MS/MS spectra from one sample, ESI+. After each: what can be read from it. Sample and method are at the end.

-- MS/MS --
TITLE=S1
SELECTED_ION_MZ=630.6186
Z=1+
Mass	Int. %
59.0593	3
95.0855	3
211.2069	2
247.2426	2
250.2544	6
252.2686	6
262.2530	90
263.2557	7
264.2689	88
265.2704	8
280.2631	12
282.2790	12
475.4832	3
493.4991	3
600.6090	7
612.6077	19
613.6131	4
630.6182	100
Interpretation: The ion is C42H80NO2+. Elutes at 0.9 min.
Fragment ions: 252.2686 C17H34N+; 262.2530 C18H32N+; 264.2689 C18H34N+; 280.2631 C18H34NO+; 282.2790 C18H36NO+; 600.6090 C41H78NO+ loss of CH2O; 612.6077 C42H78NO+ loss of H2O; 630.6182 C42H80NO2+ (precursor)

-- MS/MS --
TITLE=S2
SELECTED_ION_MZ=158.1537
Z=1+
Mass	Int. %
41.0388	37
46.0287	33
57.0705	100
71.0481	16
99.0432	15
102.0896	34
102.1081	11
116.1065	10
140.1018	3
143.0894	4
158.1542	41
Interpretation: C9H20NO+; most likely C9H19NO as [M+H]+. No structure assigned. Likely class: Carboxylic acids and derivatives. Elutes at 0.7 min.
Fragment ions: 41.0388 C3H5+; 46.0287 CH4NO+; 57.0705 C4H9+; 71.0481 C4H7O+ loss of C5H13N; 116.1065 C6H14NO+ loss of C3H6; 158.1542 C9H20NO+ (precursor)

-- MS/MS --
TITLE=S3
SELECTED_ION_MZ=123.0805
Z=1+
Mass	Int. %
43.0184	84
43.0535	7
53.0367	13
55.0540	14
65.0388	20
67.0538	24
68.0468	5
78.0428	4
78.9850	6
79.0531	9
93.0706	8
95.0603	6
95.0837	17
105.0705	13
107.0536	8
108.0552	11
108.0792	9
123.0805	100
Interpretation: C8H11O+; most likely C8H10O as [M+H]+. No structure assigned. Elutes at 2.6 min.
Fragment ions: 43.0184 C2H3O+ loss of C6H8; 43.0535 C3H7+ loss of C5H4O; 55.0540 C4H7+ loss of C4H4O; 65.0388 C5H5+ loss of C3H6O; 67.0538 C5H7+ loss of C3H4O; 93.0706 C7H9+ loss of CH2O; 105.0705 C8H9+ loss of H2O; 123.0805 C8H11O+ (precursor)

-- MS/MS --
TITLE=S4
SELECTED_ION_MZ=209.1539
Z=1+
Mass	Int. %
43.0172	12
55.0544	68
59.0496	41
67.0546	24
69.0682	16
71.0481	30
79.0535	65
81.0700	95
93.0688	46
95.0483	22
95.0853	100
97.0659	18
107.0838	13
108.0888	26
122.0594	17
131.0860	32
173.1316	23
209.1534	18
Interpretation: The ion is C13H21O2+. Elutes at 0.2 min.
Fragment ions: 43.0172 C2H3O+; 55.0544 C4H7+; 59.0496 C3H7O+; 67.0546 C5H7+; 79.0535 C6H7+; 81.0700 C6H9+; 95.0483 C6H7O+; 95.0853 C7H11+; 131.0860 C10H11+ loss of C3H10O2; 173.1316 C13H17+ loss of 2 H2O; 209.1534 C13H21O2+ (precursor)

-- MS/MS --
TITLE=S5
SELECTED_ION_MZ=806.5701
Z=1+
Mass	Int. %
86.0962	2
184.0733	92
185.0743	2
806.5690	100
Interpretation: Lipid PC 38:6 (C46H80NO8P, [M+H]+); chains and positions are not fixed. Elutes at 1.1 min.
Fragment ions: 184.0733 C5H15NO4P+; 806.5690 C46H81NO8P+ (precursor)

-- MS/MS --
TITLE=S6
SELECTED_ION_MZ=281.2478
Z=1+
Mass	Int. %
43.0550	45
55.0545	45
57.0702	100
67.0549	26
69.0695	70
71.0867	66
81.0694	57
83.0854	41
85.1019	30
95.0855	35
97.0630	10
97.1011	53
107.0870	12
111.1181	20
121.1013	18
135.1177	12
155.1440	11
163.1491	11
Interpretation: The ion is C18H33O2+. Elutes at 1.0 min.
Possible structures for C18H34O3 [M+H-H2O]+ (probability): 10-Oxooctadecanoic acid, CCCCCCCCC(=O)CCCCCCCCC(=O)O 0.30; FA 18:1+1O, CCCCCCCCC1OC1CCCCCCCC(=O)O 0.03; none of these 0.67
Fragment ions: 43.0550 C3H7+; 55.0545 C4H7+; 57.0702 C4H9+; 67.0549 C5H7+; 69.0695 C5H9+; 81.0694 C6H9+; 83.0854 C6H11+; 85.1019 C6H13+; 95.0855 C7H11+; 97.1011 C7H13+; 121.1013 C9H13+; 135.1177 C10H15+; 155.1440 C10H19O+; 163.1491 C12H19+

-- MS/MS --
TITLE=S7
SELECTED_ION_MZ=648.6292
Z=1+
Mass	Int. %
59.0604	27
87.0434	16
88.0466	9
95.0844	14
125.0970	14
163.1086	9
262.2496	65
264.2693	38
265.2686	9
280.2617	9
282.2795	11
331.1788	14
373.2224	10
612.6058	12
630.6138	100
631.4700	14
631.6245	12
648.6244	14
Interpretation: Fragments are those of a ceramide. Mass fits Cer 18:1;O2/24:1, C42H81NO3, as [M+H]+. Elutes at 1.0 min.
Fragment ions: 87.0434 C4H7O2+; 125.0970 C8H13O+; 264.2693 C18H34N+; 282.2795 C18H36NO+; 612.6058 C42H78NO+ loss of 2 H2O; 648.6244 C42H82NO3+ (precursor)

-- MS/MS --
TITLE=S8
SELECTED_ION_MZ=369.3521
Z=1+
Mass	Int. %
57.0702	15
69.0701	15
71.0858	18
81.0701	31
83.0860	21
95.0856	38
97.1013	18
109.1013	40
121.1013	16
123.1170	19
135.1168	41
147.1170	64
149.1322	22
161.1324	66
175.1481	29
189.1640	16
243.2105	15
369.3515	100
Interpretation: The ion is C27H45+. Likely class: Steroids and steroid derivatives. Elutes at 0.9 min.
Fragment ions: 57.0702 C4H9+; 69.0701 C5H9+; 71.0858 C5H11+; 81.0701 C6H9+; 83.0860 C6H11+; 95.0856 C7H11+; 97.1013 C7H13+; 109.1013 C8H13+; 121.1013 C9H13+; 123.1170 C9H15+; 135.1168 C10H15+; 147.1170 C11H15+; 149.1322 C11H17+; 161.1324 C12H17+; 175.1481 C13H19+; 189.1640 C14H21+; 243.2105 C18H27+; 369.3515 C27H45+ (precursor)

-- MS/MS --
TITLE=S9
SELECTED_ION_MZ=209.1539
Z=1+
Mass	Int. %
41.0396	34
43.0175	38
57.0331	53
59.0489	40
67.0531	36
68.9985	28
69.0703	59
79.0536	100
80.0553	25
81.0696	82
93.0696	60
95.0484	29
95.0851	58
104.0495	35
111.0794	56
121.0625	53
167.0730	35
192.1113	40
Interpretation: The ion is C13H21O2+. Elutes at 0.8 min.
Fragment ions: 41.0396 C3H5+; 43.0175 C2H3O+; 57.0331 C3H5O+; 59.0489 C3H7O+; 69.0703 C5H9+; 79.0536 C6H7+; 81.0696 C6H9+; 93.0696 C7H9+; 95.0484 C6H7O+; 95.0851 C7H11+

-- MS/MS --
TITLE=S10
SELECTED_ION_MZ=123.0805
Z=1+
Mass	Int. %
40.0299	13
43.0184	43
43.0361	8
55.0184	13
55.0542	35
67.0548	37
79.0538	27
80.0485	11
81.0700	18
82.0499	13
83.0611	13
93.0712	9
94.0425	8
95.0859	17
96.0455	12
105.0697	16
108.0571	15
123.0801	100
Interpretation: The ion is C8H11O+. Elutes at 1.9 min.
Fragment ions: 43.0184 C2H3O+ loss of C6H8; 55.0184 C3H3O+ loss of C5H8; 55.0542 C4H7+ loss of C4H4O; 67.0548 C5H7+ loss of C3H4O; 79.0538 C6H7+ loss of C2H4O; 81.0700 C6H9+ loss of C2H2O; 95.0859 C7H11+ loss of CO; 105.0697 C8H9+ loss of H2O; 108.0571 C7H8O+•; 123.0801 C8H11O+ (precursor)

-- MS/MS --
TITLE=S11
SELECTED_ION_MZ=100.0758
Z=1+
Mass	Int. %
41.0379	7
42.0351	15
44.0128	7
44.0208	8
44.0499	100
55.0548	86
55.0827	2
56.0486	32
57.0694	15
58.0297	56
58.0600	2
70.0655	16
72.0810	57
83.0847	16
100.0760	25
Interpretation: C5H10NO+; most likely C5H9NO as [M+H]+. No structure assigned. Elutes at 0.5 min.
Fragment ions: 41.0379 C3H5+ loss of C2H5NO; 44.0128 CH2NO+ loss of C4H8; 44.0499 C2H6N+ loss of C3H4O; 55.0548 C4H7+ loss of CH3NO; 56.0486 C3H6N+ loss of C2H4O; 57.0694 C4H9+ loss of HNCO; 58.0297 C2H4NO+ loss of C3H6; 70.0655 C4H8N+ loss of CH2O; 72.0810 C4H10N+ loss of CO; 100.0760 C5H10NO+ (precursor)

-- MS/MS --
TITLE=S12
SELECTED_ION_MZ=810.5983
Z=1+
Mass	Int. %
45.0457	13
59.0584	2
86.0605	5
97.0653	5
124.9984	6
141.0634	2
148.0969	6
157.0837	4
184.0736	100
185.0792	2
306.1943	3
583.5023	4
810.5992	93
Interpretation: Level 3: PC 38:4 | C46H84NO8P | [M+H]+. Only the total of carbons and double bonds is known. Elutes at 2.0 min.
Fragment ions: 86.0605 C4H8NO+; 97.0653 C6H9O+; 148.0969 C6H14NO3+; 184.0736 C5H15NO4P+; 810.5992 C46H85NO8P+ (precursor)

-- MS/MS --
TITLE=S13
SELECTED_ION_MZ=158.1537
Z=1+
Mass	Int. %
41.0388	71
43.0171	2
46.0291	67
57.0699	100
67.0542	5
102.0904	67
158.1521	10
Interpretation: C9H20NO+; most likely C9H19NO as [M+H]+. No structure assigned. Likely class: Carboxylic acids and derivatives. Elutes at 0.1 min.
Fragment ions: 41.0388 C3H5+; 46.0291 CH4NO+; 57.0699 C4H9+; 67.0542 C5H7+ loss of C4H13NO; 102.0904 C5H12NO+ loss of C4H8; 158.1521 C9H20NO+ (precursor)

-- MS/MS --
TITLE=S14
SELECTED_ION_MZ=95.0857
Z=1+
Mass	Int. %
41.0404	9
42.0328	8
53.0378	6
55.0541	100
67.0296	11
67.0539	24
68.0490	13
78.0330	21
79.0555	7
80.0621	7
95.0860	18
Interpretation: The ion is C7H11+. Elutes at 0.3 min.
Fragment ions: 53.0378 C4H5+ loss of C3H6; 55.0541 C4H7+ loss of C3H4; 67.0539 C5H7+ loss of C2H4; 95.0860 C7H11+ (precursor)

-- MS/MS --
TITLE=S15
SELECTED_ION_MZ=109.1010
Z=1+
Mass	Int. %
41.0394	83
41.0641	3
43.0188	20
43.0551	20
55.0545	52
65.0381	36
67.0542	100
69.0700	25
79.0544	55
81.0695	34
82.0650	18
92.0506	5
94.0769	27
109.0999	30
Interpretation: The ion is C8H13+. Elutes at 0.3 min.
Fragment ions: 41.0394 C3H5+ loss of C5H8; 43.0551 C3H7+ loss of C5H6; 55.0545 C4H7+ loss of C4H6; 65.0381 C5H5+ loss of C3H8; 67.0542 C5H7+ loss of C3H6; 69.0700 C5H9+ loss of C3H4; 79.0544 C6H7+ loss of C2H6; 81.0695 C6H9+ loss of C2H4; 109.0999 C8H13+ (precursor)

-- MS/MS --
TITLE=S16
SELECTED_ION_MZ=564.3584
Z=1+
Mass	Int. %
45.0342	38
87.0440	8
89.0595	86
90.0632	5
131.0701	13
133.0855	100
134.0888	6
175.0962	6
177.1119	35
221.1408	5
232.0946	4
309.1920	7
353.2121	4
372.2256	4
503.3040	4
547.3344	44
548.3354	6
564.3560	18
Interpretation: C24H50O13, [M+NH4]+: dodecaethylene glycol or an isomer (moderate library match). O(CCO)CCOCCOCCOCCOCCOCCOCCOCCOCCOCCOCCO. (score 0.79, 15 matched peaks). Elutes at 1.8 min.
Fragment ions: 87.0440 C4H7O2+; 89.0595 C4H9O2+; 131.0701 C6H11O3+; 133.0855 C6H13O3+; 175.0962 C8H15O4+; 177.1119 C8H17O4+; 547.3344 C24H51O13+ loss of NH3; 564.3560 C24H54NO13+ (precursor)

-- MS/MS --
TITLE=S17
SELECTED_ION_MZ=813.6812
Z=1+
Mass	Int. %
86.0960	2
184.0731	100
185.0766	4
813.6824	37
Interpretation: C47H94N2O6P+; most likely C47H93N2O6P as [M+H]+. No structure assigned. Elutes at 1.1 min.
Fragment ions: 184.0731 C5H15NO4P+; 813.6824 C47H94N2O6P+ (precursor)

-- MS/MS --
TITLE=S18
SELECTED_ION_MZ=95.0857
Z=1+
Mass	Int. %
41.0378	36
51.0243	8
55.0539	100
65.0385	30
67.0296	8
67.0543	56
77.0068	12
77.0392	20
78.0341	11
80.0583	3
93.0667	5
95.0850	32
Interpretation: The ion is C7H11+. Elutes at 2.6 min.
Fragment ions: 41.0378 C3H5+ loss of C4H6; 55.0539 C4H7+ loss of C3H4; 65.0385 C5H5+ loss of C2H6; 67.0543 C5H7+ loss of C2H4; 95.0850 C7H11+ (precursor)

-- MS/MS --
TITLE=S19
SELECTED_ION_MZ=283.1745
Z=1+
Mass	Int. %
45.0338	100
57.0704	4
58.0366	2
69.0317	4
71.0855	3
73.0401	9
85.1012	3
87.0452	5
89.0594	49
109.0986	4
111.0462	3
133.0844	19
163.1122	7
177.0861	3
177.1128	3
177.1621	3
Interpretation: [M+H]+ of C12H26O7: Hexaethylene glycol, OCCOCCOCCOCCOCCOCCO, or an isomer much like it. Likely class: Organooxygen compounds. Elutes at 0.8 min.
Possible structures for C12H26O7 [M+H]+ (probability): Hexaethylene glycol, OCCOCCOCCOCCOCCOCCO 0.47; none of these 0.53
Fragment ions: 45.0338 C2H5O+; 57.0704 C4H9+; 89.0594 C4H9O2+; 163.1122 C11H15O+

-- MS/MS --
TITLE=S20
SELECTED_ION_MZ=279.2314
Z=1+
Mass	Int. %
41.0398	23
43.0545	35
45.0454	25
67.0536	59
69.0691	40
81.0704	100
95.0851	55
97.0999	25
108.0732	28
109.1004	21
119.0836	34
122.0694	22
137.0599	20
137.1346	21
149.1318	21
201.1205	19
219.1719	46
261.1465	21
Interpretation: The ion is C18H31O2+. Elutes at 1.3 min.
Fragment ions: 43.0545 C3H7+; 67.0536 C5H7+; 69.0691 C5H9+; 81.0704 C6H9+; 95.0851 C7H11+; 109.1004 C8H13+; 137.0599 C8H9O2+; 149.1318 C11H17+

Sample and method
Organism or sample type: Homo sapiens
Acquired on: 6545 Q-TOF LC/MS
Sample: dose: 2 uL injection
Project: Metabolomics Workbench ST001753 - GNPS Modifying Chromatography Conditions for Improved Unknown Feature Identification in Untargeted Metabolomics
Tags: GNPS
MassIVE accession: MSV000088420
